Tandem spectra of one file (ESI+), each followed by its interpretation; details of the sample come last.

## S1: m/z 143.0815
99.044 / 999 C5H7O2+ (CH4N2 lost);
127.039 / 290;
83.013 / 280 C4H3O2+ (C2H8N2 lost);
71.050 / 238 C4H7O+ (C2H4N2O lost);
85.029 / 201 C4H5O2+ (C2H6N2 lost);
122.019 / 176;
81.034 / 128 C5H5O+ (CH6N2O lost);
86.061 / 118 C4H8NO+ (C2H3NO lost);
97.029 / 99 C5H5O2+ (CH6N2 lost);
101.024 / 83;
121.966 / 72;
71.013 / 51 C3H3O2+ (C3H8N2 lost);
86.032 / 44
ID: The ion is C6H11N2O2+. (p = 0.97). Retention time: 6.8 min.

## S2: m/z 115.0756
97.065 / 999 C6H9O+ (H2O lost);
72.081 / 764;
73.065 / 597 C4H9O+ (C2H2O lost);
115.076 / 465 precursor;
87.045 / 200 C4H7O2+ (C2H4 lost);
70.066 / 79;
97.029 / 48;
88.969 / 42
ID: Likely formula C6H10O2 ([M+H]+, ion C6H11O2+). (p = 0.96). Retention time: 6.8 min.
Possible structures for C6H10O2 [M+H]+ (probability): 5-Hexanolide, CC1CCCC(=O)O1 (0.18); 3-hexenoic acid, CCC=CCC(=O)O (0.08); Hexane-2,5-dione, CC(=O)CCC(C)=O (0.04); 4-ethyl-4-methyloxetan-2-one, CCC1(C)CC(=O)O1 (0.03); Gamma-Caprolactone, CCC1CCC(=O)O1 (0.03); none of these (0.64)

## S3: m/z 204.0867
114.055 / 999 C5H8NO2+ (C3H6O3 lost);
86.061 / 399 C4H8NO+ (C4H6O4 lost);
132.066 / 254 C5H10NO3+ (C3H4O2 lost);
138.055 / 233 C7H8NO2+ (CH6O3 lost);
115.039 / 214 C5H7O3+ (C3H7NO2 lost);
73.029 / 92 C3H5O2+ (C5H9NO3 lost);
126.055 / 86 C6H8NO2+ (C2H6O3 lost);
144.065 / 82 C6H10NO3+ (C2H4O2 lost);
204.087 / 75 precursor;
84.045 / 59 C4H6NO+ (C4H8O4 lost);
96.045 / 43 C5H6NO+ (C3H8O4 lost)
ID: The ion is C8H14NO5+. (p = 1.00). Retention time: 6.9 min.

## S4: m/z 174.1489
174.149 / 999 precursor;
156.138 / 876 C9H18NO+ (H2O lost);
97.102 / 101 C7H13+ (C2H7NO2 lost);
83.086 / 81 C6H11+ (C3H9NO2 lost);
114.055 / 42;
128.071 / 41;
107.086 / 37 C8H11+ (CH9NO2 lost)
ID: Likely formula C9H19NO2 ([M+H]+, ion C9H20NO2+). Class: Fatty Acyls. (p = 1.00). Retention time: 6.9 min.
Possible structures for C9H19NO2 [M+H]+ (probability): 8-(methylamino)octanoic acid, CNCCCCCCCC(=O)O (0.24); none of these (0.76)

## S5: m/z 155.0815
70.066 / 999 C4H8N+ (C3H3NO2 lost);
155.082 / 619 precursor;
127.087 / 390 C6H11N2O+ (CO lost);
141.055 / 316;
109.065 / 170;
81.071 / 168 C6H9+ (CH2N2O2 lost);
109.029 / 150 C6H5O2+ (CH6N2 lost);
113.964 / 148;
137.071 / 146 C7H9N2O+ (H2O lost);
95.050 / 136 C6H7O+ (CH4N2O lost);
99.092 / 131 C5H11N2+ (C2O2 lost);
72.938 / 129;
137.060 / 129;
131.974 / 128;
137.034 / 116;
81.034 / 114 C5H5O+ (C2H6N2O lost);
83.050 / 110 C5H7O+ (C2H4N2O lost);
90.948 / 107
ID: The ion is C7H11N2O2+. (p = 0.99). Retention time: 7.0 min.
Possible structures for C7H10N2O2 [M+H]+ (probability): Cyclo-prolylglycine, O=C1NCC(=O)N2CCCC12 (0.26); 3-propan-2-ylidenepiperazine-2,5-dione, CC(C)=C1NC(=O)CNC1=O (0.05); none of these (0.69)

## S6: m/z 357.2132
70.066 / 999 C4H8N+;
245.113 / 929 C10H17N2O5+ (C6H12N2 lost);
86.097 / 230 C5H12N+;
340.207 / 105;
211.144 / 89 C11H19N2O2+ (C5H10N2O3 lost);
132.102 / 62 C6H14NO2+;
83.061 / 57 C4H7N2+;
209.111 / 53;
183.149 / 51 C10H19N2O+ (C6H10N2O4 lost);
84.045 / 49 C4H6NO+;
71.069 / 46;
182.100 / 45;
210.096 / 41;
148.060 / 41 C5H10NO4+
ID: Likely formula C16H28N4O5 ([M+H]+, ion C16H29N4O5+). (p = 0.95). Retention time: 7.0 min.

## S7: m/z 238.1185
195.113 / 999 C10H15N2O2+ (HNCO lost);
70.066 / 309 C4H8N+ (C7H8N2O3 lost);
167.118 / 234 C9H15N2O+ (C2HNO2 lost);
125.071 / 182 C6H9N2O+ (C5H7NO2 lost);
98.060 / 161 C5H8NO+ (C6H8N2O2 lost);
238.119 / 127 precursor
ID: The ion is C11H16N3O3+. (p = 0.91). Retention time: 7.0 min.

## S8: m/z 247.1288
86.097 / 999 C5H12N+ (C5H7NO5 lost);
201.123 / 588 C9H17N2O3+ (CH2O2 lost);
132.102 / 311 C6H14NO2+ (C4H5NO3 lost);
70.029 / 299 C3H4NO+ (C7H15NO4 lost);
74.024 / 216 C2H4NO2+ (C8H15NO3 lost);
247.129 / 181 precursor;
155.118 / 78 C8H15N2O+ (C2H4O4 lost);
70.066 / 55 C4H8N+ (C6H11NO5 lost);
88.040 / 51 C3H6NO2+ (C7H13NO3 lost);
72.081 / 51 C4H10N+ (C6H9NO5 lost);
116.071 / 50 C5H10NO2+ (C5H9NO3 lost)
ID: Likely formula C10H18N2O5 ([M+H]+, ion C10H19N2O5+). (p = 0.99). Retention time: 7.0 min.
Possible structures for C10H18N2O5 [M+H]+ (probability): beta-Aspartylleucine, CC(C)CC(NC(=O)CC(N)C(=O)O)C(=O)O (0.34); Asp-Ile, CCC(C)C(NC(=O)C(N)CC(=O)O)C(=O)O (0.03); none of these (0.63)

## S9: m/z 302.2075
86.097 / 999 C5H12N+;
110.072 / 474 C5H8N3+ (C9H20O4 lost);
87.100 / 432;
84.081 / 335 C5H10N+;
70.066 / 263 C4H8N+;
144.081 / 251 C10H10N+ (C4H18N2O4 lost);
114.055 / 240 C5H8NO2+ (C9H20N2O2 lost);
200.184 / 223;
86.061 / 175 C4H8NO+;
130.086 / 172 C6H12NO2+ (C8H16N2O2 lost);
129.102 / 158 C6H13N2O+ (C8H15NO3 lost);
72.081 / 153 C4H10N+;
147.113 / 138 C6H15N2O2+ (C8H13NO2 lost);
170.060 / 137;
129.111 / 129;
156.102 / 124 C8H14NO2+ (C6H14N2O2 lost);
128.107 / 117 C7H14NO+ (C7H14N2O3 lost);
130.065 / 106 C9H8N+ (C5H20N2O4 lost)
ID: Likely formula C14H27N3O4 ([M+H]+, ion C14H28N3O4+). (p = 0.98). Retention time: 7.1 min.

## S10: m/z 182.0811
182.081 / 999 precursor;
136.076 / 935 C8H10NO+ (CH2O2 lost);
123.044 / 390 C7H7O2+ (C2H5NO lost);
165.055 / 288 C9H9O3+ (NH3 lost);
119.049 / 272 C8H7O+ (CH5NO2 lost);
154.086 / 225;
147.044 / 183 C9H7O2+ (H2O + NH3 lost);
91.055 / 174 C7H7+ (C2H5NO3 lost);
154.050 / 142;
164.071 / 140;
164.107 / 140;
70.066 / 137;
122.060 / 90;
110.097 / 82;
167.058 / 81;
140.101 / 77;
95.050 / 69 C6H7O+ (C3H5NO2 lost);
136.112 / 66
ID: Level 3: C9H11NO3 | [M+H]+ | Tyrosine or isomer | NC(Cc1ccc(O)cc1)C(=O)O. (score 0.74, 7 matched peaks). Retention time: 7.2 min.

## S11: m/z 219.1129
219.113 / 999 precursor;
72.081 / 450 C4H10N+ (C8H5NO2 lost);
86.097 / 308;
132.102 / 188;
120.081 / 170 C8H10N+ (C4H5NO2 lost);
201.102 / 158 C12H13N2O+ (H2O lost);
173.128 / 131;
74.061 / 110 C3H8NO+ (C9H7NO lost);
70.066 / 79 C4H8N+ (C8H7NO2 lost);
133.076 / 53 C8H9N2+ (C4H6O2 lost);
84.081 / 41 C5H10N+ (C7H5NO2 lost);
98.061 / 38 C5H8NO+ (C7H7NO lost);
191.118 / 36 C11H15N2O+ (CO lost);
120.067 / 35;
110.072 / 30;
201.123 / 26;
118.086 / 24;
144.065 / 22
ID: The ion is C12H15N2O2+. (p = 0.98). Retention time: 7.3 min.

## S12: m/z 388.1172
144.065 / 999 C6H10NO3+;
98.060 / 634 C5H8NO+;
158.027 / 182 C6H8NO2S+;
128.071 / 96 C6H10NO2+;
70.066 / 80 C4H8N+;
104.017 / 60 C3H6NOS+;
338.080 / 52 C14H16N3O5S+ (CH6O2 lost)
ID: Likely formula C15H21N3O7S ([M+H]+, ion C15H22N3O7S+). (p = 0.99). Retention time: 7.3 min.

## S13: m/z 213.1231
70.066 / 999 C4H8N+ (C6H9NO3 lost);
127.087 / 648 C6H11N2O+ (C4H6O2 lost);
197.092 / 497 C9H13N2O3+ (CH4 lost);
116.071 / 399 C5H10NO2+ (C5H7NO lost);
72.081 / 272 C4H10N+ (C6H7NO3 lost);
86.097 / 184 C5H12N+ (C5H5NO3 lost);
99.092 / 184 C5H11N2+ (C5H6O3 lost);
155.081 / 135 C7H11N2O2+ (C3H6O lost);
85.040 / 77 C3H5N2O+ (C7H12O2 lost);
144.077 / 77;
84.081 / 64 C5H10N+ (C5H7NO3 lost);
187.144 / 61;
82.066 / 59 C5H8N+ (C5H9NO3 lost);
112.112 / 56 C7H14N+ (C3H3NO3 lost);
158.118 / 52 C8H16NO2+ (C2HNO lost);
115.050 / 49 C4H7N2O2+ (C6H10O lost);
173.092 / 45 C7H13N2O3+ (C3H4 lost);
169.133 / 42 C9H17N2O+ (CO2 lost)
ID: The ion is C10H17N2O3+. (p = 0.98). Retention time: 7.3 min.
Possible structures for C10H16N2O3 [M+H]+ (probability): Pro-Pro, O=C(O)C1CCCN1C(=O)C1CCCN1 (0.10); none of these (0.90)

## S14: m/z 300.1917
70.066 / 999 C4H8N+;
229.154 / 632 C11H21N2O3+ (C3H5NO lost);
141.102 / 304 C7H13N2O+ (C7H13NO3 lost);
169.097 / 249 C8H13N2O2+ (C6H13NO2 lost);
300.191 / 146 precursor;
86.097 / 75 C5H12N+;
187.108 / 54 C8H15N2O3+ (C6H11NO lost)
ID: Likely formula C14H25N3O4 ([M+H]+, ion C14H26N3O4+). (p = 1.00). Retention time: 7.4 min.
Possible structures for C14H25N3O4 [M+H]+ (probability): Ala-Pro-Ile, CCC(C)C(NC(=O)C1CCCN1C(=O)C(C)N)C(=O)O (0.48); Ala-Pro-Leu, CC(C)CC(NC(=O)C1CCCN1C(=O)C(C)N)C(=O)O (0.12); none of these (0.40)

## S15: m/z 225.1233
116.071 / 999 C5H10NO2+ (C6H7NO lost);
84.045 / 683 C4H6NO+ (C7H11NO2 lost);
70.066 / 562 C4H8N+ (C7H9NO3 lost);
86.097 / 316 C5H12N+ (C6H5NO3 lost);
129.102 / 177 C6H13N2O+ (C5H4O2 lost);
181.097 / 143 C9H13N2O2+ (C2H4O lost);
209.092 / 124 C10H13N2O3+ (CH4 lost);
84.081 / 76 C5H10N+ (C6H7NO3 lost);
181.133 / 47 C10H17N2O+ (CO2 lost)
ID: The ion is C11H17N2O3+. Class: Carboxylic acids and derivatives. (p = 1.00). Retention time: 7.4 min.

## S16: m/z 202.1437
156.138 / 999 C9H18NO+ (CH2O2 lost);
202.144 / 130 precursor;
138.128 / 106 C9H16N+ (CH2O2 + H2O lost);
121.101 / 85 C9H13+ (CH7NO3 lost);
93.070 / 75 C7H9+ (C3H11NO3 lost);
95.086 / 61 C7H11+ (C3H9NO3 lost);
139.112 / 54 C9H15O+ (CH5NO2 lost);
81.070 / 52 C6H9+ (C4H11NO3 lost);
84.045 / 47 C4H6NO+ (C6H14O2 lost)
ID: Likely formula C10H19NO3 ([M+H]+, ion C10H20NO3+). Class: Carboxylic acids and derivatives. (p = 0.93). Retention time: 7.4 min.
Possible structures for C10H19NO3 [M+H]+ (probability): CC(=O)C(C)NC(CC(C)C)C(=O)O (in silico) (0.08); CCC(C)C(NC(C)C(C)=O)C(=O)O (in silico) (0.07); none of these (0.85)

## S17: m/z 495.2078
70.066 / 999 C4H8N+;
245.113 / 603 C10H17N2O5+;
110.072 / 343 C5H8N3+;
477.246 / 186;
235.119 / 178 C11H15N4O2+;
136.076 / 106 C8H10NO+;
346.151 / 102 C15H24NO8+ (C7H7N3O lost);
223.108 / 92 C11H15N2O3+;
199.108 / 81 C9H15N2O3+;
358.197 / 72 C16H28N3O6+ (C6H3NO3 lost);
227.102 / 68 C10H15N2O4+;
138.055 / 67 C7H8NO2+;
120.081 / 53 C8H10N+;
127.087 / 41 C6H11N2O+
ID: Likely formula C22H30N4O9 ([M+H]+, ion C22H31N4O9+). Class: Polypeptides. (p = 1.00). Retention time: 7.5 min.
Possible structures for C22H30N4O9 [M+H]+ (probability): NC(Cc1ccc(O)cc1)C(=O)NC(CO)C(=O)N1CCCC1C(=O)NC(CCC(=O)O)C(=O)O (in silico) (0.07); NC(CO)C(=O)NC(Cc1ccc(O)cc1)C(=O)N1CCCC1C(=O)NC(CCC(=O)O)C(=O)O (in silico) (0.04); none of these (0.89)

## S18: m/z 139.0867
121.076 / 999 C7H9N2+ (H2O lost);
139.086 / 609 precursor;
109.076 / 445 C6H9N2+ (CH2O lost);
93.045 / 48 C5H5N2+ (C2H6O lost);
96.069 / 43
ID: Likely formula C7H10N2O ([M+H]+, ion C7H11N2O+). (p = 0.93). Retention time: 7.5 min.
Possible structures for C7H10N2O [M+H]+ (probability): 2-(3-methylpyrazin-2-yl)ethanol, Cc1nccnc1CCO (0.30); 2-(6-methylpyrazin-2-yl)ethanol, Cc1cncc(CCO)n1 (0.21); 2-(5-methylpyrazin-2-yl)ethanol, Cc1cnc(CCO)cn1 (0.05); 3-(2-methyl-1H-imidazol-5-yl)prop-2-en-1-ol, Cc1ncc(C=CCO)[nH]1 (0.03); none of these (0.41)

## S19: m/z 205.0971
146.060 / 999 C9H8NO+ (C2H5NO lost);
188.071 / 905 C11H10NO2+ (NH3 lost);
118.065 / 274 C8H8N+ (C3H5NO2 lost);
144.081 / 180 C10H10N+ (CH3NO2 lost);
159.092 / 100 C10H11N2+ (CH2O2 lost);
132.081 / 81 C9H10N+ (C2H3NO2 lost);
170.060 / 70 C11H8NO+ (H2O + NH3 lost)
ID: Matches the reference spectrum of Tryptophan. Formula C11H12N2O2, ion [M+H]+, structure NC(Cc1c[nH]c2ccccc12)C(=O)O. Could also be O=C(O)CNCc1c[nH]c2ccccc12. Class: Organoheterocyclic compounds > Indoles and derivatives. Retention time: 7.6 min.

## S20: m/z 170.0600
170.060 / 999 precursor;
115.055 / 232 C9H7+ (C2HNO lost);
142.065 / 214 C10H8N+ (CO lost);
124.076 / 29;
70.066 / 26;
96.081 / 17;
152.070 / 15;
160.075 / 12;
128.107 / 11;
110.060 / 11;
84.081 / 11
ID: The ion is C11H8NO+. (p = 1.00). Retention time: 7.6 min.

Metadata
Organism: Streptomyces clavuligerus
This injection: strain: ATCC 27064
Study: Streptomyces clavuligerus Lab
